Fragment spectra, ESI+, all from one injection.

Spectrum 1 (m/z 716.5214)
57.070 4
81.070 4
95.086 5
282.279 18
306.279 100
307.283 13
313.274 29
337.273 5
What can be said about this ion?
[M+H]+ of C39H74NO8P: LNAPE 16:0/N-18:2, CCCCCC=CCC=CCCCCCCCC(=O)NCCOP(=O)(O)OCC(O)COC(=O)CCCCCCCCCCCCCCC, or an isomer much like it. Likely class: Glycerophospholipids. Confidence 0.92. Eluted at 531 s.
Fragment ions: 57.070 C4H9+ | 81.070 C6H9+ | 95.086 C7H11+ | 282.279 C18H36NO+ | 306.279 C20H36NO+ | 313.274 C19H37O3+ | 337.273 C21H37O3+
Candidates for C39H74NO8P [M+H]+, with the chance of each: LNAPE 16:0/N-18:2, CCCCCC=CCC=CCCCCCCCC(=O)NCCOP(=O)(O)OCC(O)COC(=O)CCCCCCCCCCCCCCC: 0.31 | CCCCCC=CCC=CCCCCCCCC(=O)NCCOP(=O)(O)OCC(COCCCCCCCCCCCCCC)OC(C)=O: 0.05 | CCCCCC=CCC=CCCCCCCCC(=O)NCCOP(=O)(O)OCC(CO)OC(=O)CCCCCCCCCCCCCCC (in silico): 0.03 | not listed: 0.61

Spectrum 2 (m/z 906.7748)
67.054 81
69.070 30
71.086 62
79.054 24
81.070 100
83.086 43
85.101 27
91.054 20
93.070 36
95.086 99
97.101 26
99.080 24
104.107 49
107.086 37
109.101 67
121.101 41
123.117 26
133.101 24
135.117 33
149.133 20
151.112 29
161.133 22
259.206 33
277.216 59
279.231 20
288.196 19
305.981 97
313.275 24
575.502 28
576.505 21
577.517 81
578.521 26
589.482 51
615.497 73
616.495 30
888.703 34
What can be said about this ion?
Ion formula C55H104NO8+; adduct and structure open. Likely class: Glycerolipids. Confidence 0.93. Eluted at 584 s.
Fragment ions: 67.054 C5H7+ | 69.070 C5H9+ | 71.086 C5H11+ | 79.054 C6H7+ | 81.070 C6H9+ | 83.086 C6H11+ | 85.101 C6H13+ | 91.054 C7H7+ | 93.070 C7H9+ | 95.086 C7H11+ | 97.101 C7H13+ | 99.080 C6H11O+ | 107.086 C8H11+ | 109.101 C8H13+ | 121.101 C9H13+ | 123.117 C9H15+ | 133.101 C10H13+ | 135.117 C10H15+ | 149.133 C11H17+ | 151.112 C10H15O+ | 161.133 C12H17+ | 259.206 C18H27O+ | 277.216 C18H29O2+ | 279.231 C18H31O2+ | 288.196 C18H26NO2+ | 313.275 C19H37O3+ | 575.502 C37H67O4+ | 589.482 C37H65O5+

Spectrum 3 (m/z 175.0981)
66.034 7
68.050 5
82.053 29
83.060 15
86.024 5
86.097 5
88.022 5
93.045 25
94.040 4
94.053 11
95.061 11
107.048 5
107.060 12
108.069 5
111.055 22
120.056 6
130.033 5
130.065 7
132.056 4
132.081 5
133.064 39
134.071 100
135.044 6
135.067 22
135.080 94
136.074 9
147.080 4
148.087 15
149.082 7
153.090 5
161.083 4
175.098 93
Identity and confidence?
Ion formula C9H11N4+; adduct and structure open. Confidence 0.99. Eluted at 621 s.
Fragment ions: 66.034 C4H4N+ | 68.050 C4H6N+ | 83.060 C4H7N2+ loss of C5H4N2 | 93.045 C5H5N2+ loss of C4H6N2 | 94.040 C4H4N3+ loss of C5H7N | 94.053 C5H6N2+• | 95.061 C5H7N2+ loss of C4H4N2 | 107.060 C6H7N2+ loss of C3H4N2 | 120.056 C6H6N3+ loss of C3H5N | 132.056 C7H6N3+ loss of C2H5N | 133.064 C7H7N3+• | 134.071 C7H8N3+ loss of C2H3N | 135.067 C6H7N4+ loss of C3H4 | 135.080 C7H9N3+• | 148.087 C8H10N3+ loss of HCN | 149.082 C7H9N4+ loss of C2H2 | 161.083 C8H9N4+ loss of CH2 | 175.098 C9H11N4+ (precursor)

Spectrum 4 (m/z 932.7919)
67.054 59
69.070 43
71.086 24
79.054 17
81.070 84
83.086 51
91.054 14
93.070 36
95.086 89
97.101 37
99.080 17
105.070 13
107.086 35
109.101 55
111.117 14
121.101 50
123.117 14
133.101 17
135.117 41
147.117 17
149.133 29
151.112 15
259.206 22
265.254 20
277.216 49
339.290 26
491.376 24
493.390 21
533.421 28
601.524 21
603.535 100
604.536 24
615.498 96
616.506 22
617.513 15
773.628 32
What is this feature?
Ion formula C57H106NO8+; adduct and structure open. Likely class: Glycerolipids. Confidence 0.96. Eluted at 666 s.
Fragment ions: 67.054 C5H7+ | 69.070 C5H9+ | 71.086 C5H11+ | 79.054 C6H7+ | 81.070 C6H9+ | 83.086 C6H11+ | 91.054 C7H7+ | 93.070 C7H9+ | 95.086 C7H11+ | 97.101 C7H13+ | 99.080 C6H11O+ | 105.070 C8H9+ | 107.086 C8H11+ | 109.101 C8H13+ | 111.117 C8H15+ | 121.101 C9H13+ | 123.117 C9H15+ | 133.101 C10H13+ | 135.117 C10H15+ | 147.117 C11H15+ | 149.133 C11H17+ | 151.112 C10H15O+ | 259.206 C18H27O+ | 277.216 C18H29O2+ | 339.290 C21H39O3+ | 491.376 C33H49NO2+• | 493.390 C30H53O5+ | 533.421 C33H57O5+ | 603.535 C39H71O4+ | 615.498 C39H67O5+ | 616.506 C39H68O5+• | 617.513 C39H69O5+ | 773.628 C48H85O7+

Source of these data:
Organism: Alternaria
MS platform: Q Exactive
Material: fungal culture extract
Time: 3 weeks
Method: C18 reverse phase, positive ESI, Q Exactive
Extract: ethyl acetate
Data set: Chemical and Genetic Fungal Diversity
Tags: LCMS, ALTERNARIA
